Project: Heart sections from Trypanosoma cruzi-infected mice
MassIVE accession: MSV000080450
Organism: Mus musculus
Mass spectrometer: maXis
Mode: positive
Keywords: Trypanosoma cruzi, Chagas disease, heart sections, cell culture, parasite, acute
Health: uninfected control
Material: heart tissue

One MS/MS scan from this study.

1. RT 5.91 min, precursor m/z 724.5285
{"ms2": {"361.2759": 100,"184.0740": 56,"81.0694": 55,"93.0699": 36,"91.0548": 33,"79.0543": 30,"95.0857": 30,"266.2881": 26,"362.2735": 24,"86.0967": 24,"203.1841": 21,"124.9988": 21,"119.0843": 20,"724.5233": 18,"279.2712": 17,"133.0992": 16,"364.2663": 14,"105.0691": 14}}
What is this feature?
Ion formula C41H75NO7P+; adduct and structure open. Class: Glycerophospholipids.
Peak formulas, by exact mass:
  79.0543 C6H7+
  81.0694 C6H9+
  86.0967 C5H12N+
  91.0548 C7H7+
  93.0699 C7H9+
  95.0857 C7H11+
  105.0691 C8H9+
  119.0843 C9H11+
  724.5233 C41H75NO7P+ precursor
